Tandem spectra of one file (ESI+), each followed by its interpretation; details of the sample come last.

{"spectrumId": 1, "chargeState": "1+", "precursorMz": 446.3265, "ions": [[128.071, 7, "C6H10NO2+"], [426.299, 25], [427.302, 7], [428.316, 100, "C27H42NO3+"], [429.321, 25], [430.322, 7], [446.327, 9, "precursor"]]}
ID: Composition C27H44NO4+; not identified further. Class: Steroids and steroid derivatives. (p = 1.00). Elutes at 234 s.

{"spectrumId": 2, "chargeState": "1+", "precursorMz": 446.3268, "ions": [[128.070, 7, "C6H10NO2+"], [426.300, 14], [427.303, 7], [428.316, 100, "C27H42NO3+"], [429.318, 26], [430.327, 5], [446.325, 9, "precursor"]]}
ID: Composition C27H44NO4+; not identified further. (p = 1.00). Elutes at 235 s.

{"spectrumId": 3, "chargeState": "1+", "precursorMz": 607.3122, "ions": [[180.101, 7], [221.140, 6], [289.158, 4], [293.196, 4, "C14H29O6+"], [299.137, 15, "C14H21NO6+•"], [301.154, 25, "C14H23NO6+•"], [302.165, 7, "C20H20N3+"], [332.176, 6, "C21H22N3O+"], [333.188, 8], [346.195, 16], [347.195, 10], [348.209, 12, "C24H28O2+•"], [392.192, 7], [406.203, 7, "C25H28NO4+"], [407.200, 5], [421.235, 9, "C22H33N2O6+"], [464.167, 4], [464.218, 35, "C26H30N3O5+"], [465.224, 33], [466.233, 12, "C26H32N3O5+"], [571.302, 5], [589.302, 100, "C33H41N4O6+"], [590.253, 8], [590.310, 47, "C33H42N4O6+•"], [591.316, 10], [604.373, 7], [605.290, 6], [607.314, 31, "precursor"]]}
ID: C33H43N4O7+; most likely C33H42N4O7 as [M+H]+. No structure assigned. Class: Tetrapyrroles and derivatives. (p = 0.93). Elutes at 249 s.

{"spectrumId": 4, "chargeState": "1+", "precursorMz": 607.3127, "ions": [[291.171, 6, "C16H23N2O3+"], [299.139, 25, "C17H19N2O3+"], [300.142, 4], [301.153, 22, "C14H23NO6+•"], [303.168, 4], [333.183, 12, "C21H23N3O+•"], [346.192, 19, "C22H24N3O+"], [347.196, 6], [348.205, 12, "C19H28N2O4+•"], [392.198, 6, "C23H26N3O3+"], [406.217, 7], [421.236, 9, "C22H33N2O6+"], [464.219, 41, "C26H30N3O5+"], [465.221, 35], [466.235, 10, "C26H32N3O5+"], [467.228, 4, "C25H31N4O5+"], [589.302, 100, "C33H41N4O6+"], [590.306, 38], [591.306, 9], [607.315, 30, "precursor"]]}
ID: C33H43N4O7+; most likely C33H42N4O7 as [M+H]+. No structure assigned. (p = 0.95). Elutes at 249 s.

{"spectrumId": 5, "chargeState": "1+", "precursorMz": 607.3127, "ions": [[299.140, 15, "C17H19N2O3+"], [301.156, 7, "C17H21N2O3+"], [302.157, 4], [333.182, 8, "C18H25N2O4+"], [346.190, 13, "C19H26N2O4+•"], [348.208, 9, "C22H26N3O+"], [392.198, 5, "C23H26N3O3+"], [464.219, 36, "C26H30N3O5+"], [465.225, 24, "C26H31N3O5+•"], [466.233, 6, "C26H32N3O5+"], [571.299, 5], [589.302, 100, "C33H41N4O6+"], [590.304, 33], [591.311, 9], [607.315, 18, "precursor"]]}
ID: C33H43N4O7+; most likely C33H42N4O7 as [M+H]+. No structure assigned. (p = 0.96). Elutes at 250 s.

{"spectrumId": 6, "chargeState": "1+", "precursorMz": 331.2268, "ions": [[91.051, 5], [95.086, 9, "C7H11+"], [109.106, 7], [121.063, 37], [123.116, 9], [133.102, 17, "C10H13+"], [135.079, 20], [135.117, 56, "C10H15+"], [147.080, 27, "C10H11O+"], [147.116, 30], [149.134, 9], [161.093, 9], [161.132, 36, "C12H17+"], [171.080, 9, "C12H11O+"], [173.098, 28], [173.130, 6], [187.110, 6], [187.148, 13, "C14H19+"], [188.153, 6], [199.109, 5], [229.152, 6], [230.115, 6], [250.121, 5], [269.189, 100, "C19H25O+"], [270.194, 29], [275.171, 6], [290.158, 7], [295.206, 60, "C21H27O+"], [296.206, 14], [297.251, 8], [313.219, 16], [314.222, 6], [317.250, 5], [329.123, 7], [329.175, 8], [331.230, 21, "precursor"]]}
ID: C21H31O3+; most likely C21H30O3 as [M+H]+. No structure assigned. (p = 0.95). Elutes at 251 s.
Chance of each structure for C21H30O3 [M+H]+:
- CC(O)(O)C1CCC2C3CC=C4CC(=O)C=CC4(C)C3CCC21C (5%)
- CC(O)C1(O)CCC2C3CCC4=CC(=O)C=CC4(C)C3CCC21C (in silico) (3%)
- COc1ccc2c(c1)CCC1C2CCC2(C)C1CCC2(O)C(C)O (3%)
- other (89%)

{"spectrumId": 7, "chargeState": "1+", "precursorMz": 486.3213, "ions": [[100.076, 5, "C5H10NO+"], [121.069, 5], [149.139, 7], [156.088, 3], [161.133, 6, "C12H17+"], [173.132, 4, "C13H17+"], [175.111, 4], [178.124, 7, "C11H16NO+"], [201.128, 4, "C14H17O+"], [203.108, 6], [217.128, 4], [223.165, 4], [269.191, 18, "C19H25O+"], [270.198, 4], [271.200, 6], [273.219, 3], [289.147, 4], [367.404, 5], [379.258, 10], [380.270, 5], [383.315, 4], [391.275, 4], [408.286, 11, "C24H40O5+•"], [410.272, 5], [426.302, 49, "C27H40NO3+"], [427.236, 3], [427.303, 15], [428.304, 5], [445.443, 4], [449.285, 4], [453.233, 4], [467.222, 4], [468.308, 13], [469.315, 4], [484.383, 7], [486.320, 100, "precursor"]]}
ID: Composition C29H44NO5+; not identified further. (p = 0.98). Elutes at 256 s.

{"spectrumId": 8, "chargeState": "1+", "precursorMz": 486.3212, "ions": [[82.065, 4, "C5H8N+"], [89.059, 5], [109.102, 4, "C8H13+"], [117.072, 7], [137.095, 4], [147.081, 6, "C10H11O+"], [161.095, 11], [162.139, 4], [165.089, 9], [175.111, 6, "C12H15O+"], [178.131, 6], [179.111, 5], [179.129, 4, "C8H19O4+"], [187.144, 5], [207.104, 6, "C15H13N+•"], [221.145, 6], [227.124, 4], [233.117, 4, "C14H17O3+"], [259.144, 5], [269.190, 13, "C19H25O+"], [272.209, 4], [283.153, 4], [379.263, 15, "C26H35O2+"], [380.269, 4], [381.276, 4], [408.293, 11], [409.284, 5, "C23H39NO5+•"], [426.299, 52, "C27H40NO3+"], [427.304, 6], [428.334, 6], [441.285, 3], [468.313, 9, "C29H42NO4+"], [469.311, 8], [483.540, 3], [484.257, 3], [486.322, 100, "precursor"]]}
ID: Composition C29H44NO5+; not identified further. (p = 0.96). Elutes at 257 s.
Chance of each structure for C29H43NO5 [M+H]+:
- CC(=O)OC12CCC3C4CC=C5CC(O)CCC5(C)C4C(=O)C3C1(C)N1CC(C)CC(O)C1C2C (21%)
- other (79%)

{"spectrumId": 9, "chargeState": "1+", "precursorMz": 488.3370, "ions": [[100.075, 2], [119.085, 5, "C9H11+"], [121.064, 4, "C8H9O+"], [121.103, 2], [147.078, 3], [161.094, 5], [161.135, 11], [165.093, 5], [269.191, 6, "C19H25O+"], [270.195, 2], [271.206, 21, "C19H27O+"], [272.212, 4], [379.263, 4, "C26H35O2+"], [381.280, 10, "C26H37O2+"], [399.286, 2], [408.284, 3], [410.304, 10, "C27H40NO2+"], [411.315, 3], [426.301, 20, "C27H40NO3+"], [427.300, 5], [428.316, 47, "C27H42NO3+"], [429.315, 11], [430.322, 6], [468.307, 3], [469.303, 3], [470.324, 5], [471.326, 4], [472.271, 3], [485.325, 2], [486.246, 2], [486.322, 34], [488.336, 100, "precursor"]]}
ID: Tentative composition C29H46NO5+. (p = 0.86). Elutes at 264 s.

{"spectrumId": 10, "chargeState": "1+", "precursorMz": 727.3725, "ions": [[79.054, 21, "C6H7+"], [101.062, 15], [131.074, 17], [144.082, 13], [161.136, 14], [162.089, 20], [208.146, 15, "C8H19FN3O2+"], [226.101, 15, "C12H15FO3+•"], [276.087, 16], [284.123, 15], [291.223, 13, "C18H28FN2+"], [301.156, 15], [310.131, 13], [325.162, 13, "C13H21N6O4+"], [334.190, 13], [343.169, 19], [374.208, 19], [405.172, 13], [417.181, 20], [423.213, 16], [459.190, 23], [468.272, 27], [469.257, 16], [477.193, 33], [508.252, 16, "C31H31FN5O+"], [542.261, 20, "C36H33FN3O+"], [584.273, 49], [585.269, 14, "C31H35N7O5+•"], [593.325, 56], [594.315, 15], [594.344, 20], [602.288, 63, "C32H37FN7O4+"], [603.282, 51, "C31H36FN8O4+"], [709.374, 13], [716.341, 14], [727.371, 100, "precursor"]]}
ID: Formula only (level 4): C39H47FN8O5, [M+H]+. Elutes at 268 s.

{"spectrumId": 11, "chargeState": "1+", "precursorMz": 385.2377, "ions": [[121.065, 23, "C8H9O+"], [135.081, 17, "C9H11O+"], [145.100, 5], [147.081, 18, "C10H11O+"], [159.080, 8, "C11H11O+"], [161.094, 7], [171.081, 11, "C12H11O+"], [173.096, 24, "C12H13O+"], [185.095, 5], [187.148, 5, "C14H19+"], [199.110, 6], [225.129, 9], [227.144, 5, "C16H19O+"], [233.153, 6, "C15H21O2+"], [241.159, 8, "C17H21O+"], [321.220, 24, "C23H29O+"], [331.208, 11], [339.232, 9, "C23H31O2+"], [349.217, 29, "C24H29O2+"], [350.220, 7], [367.227, 100, "C24H31O3+"], [368.231, 27], [385.238, 10, "precursor"]]}
ID: Composition C24H33O4+; not identified further. (p = 1.00). Elutes at 273 s.

{"spectrumId": 12, "chargeState": "1+", "precursorMz": 385.2374, "ions": [[121.064, 23, "C8H9O+"], [131.086, 5, "C10H11+"], [135.081, 18, "C9H11O+"], [145.100, 6], [147.081, 19, "C10H11O+"], [147.118, 4, "C11H15+"], [159.080, 5, "C11H11O+"], [161.096, 11, "C11H13O+"], [161.134, 6], [171.081, 8, "C12H11O+"], [173.096, 16, "C12H13O+"], [187.147, 6], [189.126, 5], [197.096, 4, "C14H13O+"], [207.139, 7], [211.113, 4], [215.142, 4], [225.127, 9, "C16H17O+"], [227.143, 5, "C16H19O+"], [233.153, 5], [321.222, 22, "C23H29O+"], [322.224, 6], [331.207, 13, "C24H27O+"], [339.232, 7, "C23H31O2+"], [349.216, 32, "C24H29O2+"], [350.220, 6], [367.227, 100, "C24H31O3+"], [368.229, 25], [385.238, 11, "precursor"]]}
ID: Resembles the [M+H-2H2O]+ spectrum of 3-alpha-7-beta-12-keto (CC(CCC(=O)O)C1CCC2C3C(O)CC4CC(O)CCC4(C)C3CC(=O)C12C, m/z 371.2581); the precursor differs by +O -H2. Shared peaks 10, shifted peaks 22. That gives C24H33O4+. The formula is firmer than the structure. Elutes at 274 s.

{"spectrumId": 13, "chargeState": "1+", "precursorMz": 367.2268, "ions": [[101.060, 6, "C5H9O2+"], [121.065, 36, "C8H9O+"], [131.085, 6, "C10H11+"], [133.093, 5], [135.081, 21, "C9H11O+"], [147.080, 17, "C10H11O+"], [147.117, 9, "C11H15+"], [149.099, 6], [159.081, 4, "C11H11O+"], [161.097, 11, "C11H13O+"], [167.146, 6], [171.080, 8, "C12H11O+"], [171.116, 5], [173.096, 23, "C12H13O+"], [185.136, 7], [186.140, 4, "C14H18+•"], [187.109, 9], [187.147, 8], [196.088, 5, "C14H12O+•"], [207.139, 7, "C13H19O2+"], [210.104, 5, "C15H14O+•"], [211.117, 11], [223.113, 5], [229.156, 6], [233.152, 7], [237.137, 7], [245.154, 11, "C16H21O2+"], [253.156, 6], [321.218, 28], [322.225, 5], [331.204, 6], [339.223, 4], [349.216, 29, "C24H29O2+"], [350.221, 5], [365.193, 5], [367.227, 100, "precursor"]]}
ID: Composition C24H31O3+; not identified further. (p = 1.00). Elutes at 274 s.

{"spectrumId": 14, "chargeState": "1+", "precursorMz": 385.2375, "ions": [[121.064, 25, "C8H9O+"], [135.081, 13, "C9H11O+"], [145.101, 5, "C11H13+"], [147.080, 16, "C10H11O+"], [147.118, 5], [159.082, 9], [159.116, 5], [161.096, 6, "C11H13O+"], [161.131, 6], [171.081, 10, "C12H11O+"], [171.118, 5, "C13H15+"], [173.096, 14, "C12H13O+"], [187.149, 5, "C14H19+"], [189.126, 6], [199.110, 5], [211.112, 6, "C15H15O+"], [225.127, 6, "C16H17O+"], [227.143, 6, "C16H19O+"], [233.153, 5, "C15H21O2+"], [241.158, 5], [253.159, 4, "C18H21O+"], [321.222, 21, "C23H29O+"], [322.222, 5], [331.206, 14, "C24H27O+"], [339.233, 7, "C23H31O2+"], [349.215, 30, "C24H29O2+"], [350.218, 7], [367.227, 100, "C24H31O3+"], [368.229, 28], [383.166, 7], [385.237, 13, "precursor"]]}
ID: Composition C24H33O4+; not identified further. (p = 1.00). Elutes at 275 s.

{"spectrumId": 15, "chargeState": "1+", "precursorMz": 387.2536, "ions": [[95.086, 11, "C7H11+"], [121.065, 72, "C8H9O+"], [121.100, 14], [122.068, 7], [133.100, 9, "C10H13+"], [135.080, 12, "C9H11O+"], [135.117, 13, "C10H15+"], [147.080, 49, "C10H11O+"], [148.083, 11], [161.096, 20, "C11H13O+"], [167.107, 13, "C10H15O2+"], [173.095, 53], [173.134, 8], [174.103, 13, "C12H14O+•"], [175.106, 9], [177.128, 8, "C12H17O+"], [187.111, 16, "C13H15O+"], [191.143, 9, "C13H19O+"], [207.139, 8, "C13H19O2+"], [209.152, 23], [210.156, 8], [217.160, 7], [235.170, 26, "C15H23O2+"], [255.175, 9, "C18H23O+"], [269.192, 10], [310.230, 7], [321.224, 8], [327.227, 7], [349.218, 12], [351.231, 33, "C24H31O2+"], [352.247, 11], [367.226, 11], [369.243, 100, "C24H33O3+"], [370.243, 17], [385.143, 8], [385.232, 22]]}
ID: C24H35O4+; most likely C24H34O4 as [M+H]+. No structure assigned. (p = 0.96). Elutes at 280 s.
Chance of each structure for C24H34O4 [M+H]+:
- CC12C=CC(=O)C=C1CCC1C2CCC2(C)C(C(CO)CCC(=O)O)CCC12 (10%)
- 12alpha-Hydroxy-3-oxochola-1,4-dien-24-oic Acid, CC(CCC(=O)O)C1CCC2C3CCC4=CC(=O)C=CC4(C)C3CC(O)C12C (4%)
- other (86%)

{"spectrumId": 16, "chargeState": "1+", "precursorMz": 315.2318, "ions": [[81.070, 8, "C6H9+"], [95.086, 9, "C7H11+"], [107.086, 5, "C8H11+"], [121.065, 100, "C8H9O+"], [122.069, 11], [135.080, 6, "C9H11O+"], [137.131, 12], [138.135, 4], [147.080, 9, "C10H11O+"], [149.133, 7, "C11H17+"], [159.077, 5], [161.095, 7], [163.148, 51, "C12H19+"], [164.155, 6], [173.094, 19], [175.113, 6], [175.147, 5], [179.142, 5], [187.114, 6], [215.144, 7, "C15H19O+"], [271.207, 9, "C19H27O+"], [297.222, 40, "C21H29O+"], [298.226, 9], [315.233, 22, "precursor"]]}
ID: C21H31O2+; most likely C21H30O2 as [M+H]+. No structure assigned. (p = 0.98). Elutes at 290 s.
Chance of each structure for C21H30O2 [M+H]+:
- CC(O)C1CCC2C3CCC4=CC(=O)C=CC4(C)C3CCC12C (in silico) (11%)
- CCC1(O)CCC2C3CCC4=CC(=O)C=CC4(C)C3CCC21C (6%)
- other (83%)

{"spectrumId": 17, "chargeState": "1+", "precursorMz": 290.2692, "ions": [[81.071, 2, "C6H9+"], [85.099, 1], [88.076, 4, "C4H10NO+"], [95.084, 1], [100.084, 1], [113.127, 1], [119.095, 1], [122.079, 3], [128.076, 2], [135.113, 2], [169.152, 2], [188.998, 2], [230.111, 2], [242.247, 18, "C15H32NO+"], [243.254, 2], [243.276, 2], [246.216, 2], [246.239, 4], [249.118, 1], [269.107, 1], [271.147, 1], [272.259, 6, "C16H34NO2+"], [273.263, 2], [275.205, 1], [284.724, 2], [287.954, 1], [288.161, 2], [288.259, 1], [290.270, 100, "precursor"]]}
ID: Composition C16H36NO3+; not identified further. (p = 0.97). Elutes at 291 s.

{"spectrumId": 18, "chargeState": "1+", "precursorMz": 389.2693, "ions": [[97.066, 12, "C6H9O+"], [105.046, 4], [109.064, 16, "C7H9O+"], [119.086, 7, "C9H11+"], [121.063, 11], [123.079, 6], [123.117, 4, "C9H15+"], [133.103, 11], [137.097, 5], [143.084, 6], [145.101, 7, "C11H13+"], [147.117, 22, "C11H15+"], [149.097, 5, "C10H13O+"], [157.102, 5, "C12H13+"], [159.115, 5], [161.098, 6], [161.133, 8, "C12H17+"], [171.122, 4], [173.132, 5, "C13H17+"], [175.146, 5], [183.113, 6], [189.124, 5], [195.117, 6, "C15H15+"], [199.148, 4, "C15H19+"], [295.208, 4], [309.257, 10, "C23H33+"], [325.255, 7], [327.269, 12, "C23H35O+"], [335.232, 7], [353.249, 19, "C24H33O2+"], [355.264, 26], [371.258, 41, "C24H35O3+"], [373.275, 15], [374.272, 5], [387.249, 6], [389.269, 100, "precursor"]]}
ID: Composition C24H37O4+; not identified further. Class: Steroids and steroid derivatives. (p = 1.00). Elutes at 292 s.

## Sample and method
Source: Homo sapiens
MS platform: maXis
Study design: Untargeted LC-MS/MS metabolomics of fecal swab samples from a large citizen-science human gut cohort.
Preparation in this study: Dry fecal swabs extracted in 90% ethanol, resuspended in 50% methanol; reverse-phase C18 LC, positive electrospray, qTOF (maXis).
Material: feces
Extract: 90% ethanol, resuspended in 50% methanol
Dataset: AmericanGut3K dataset
Tags: Fecal
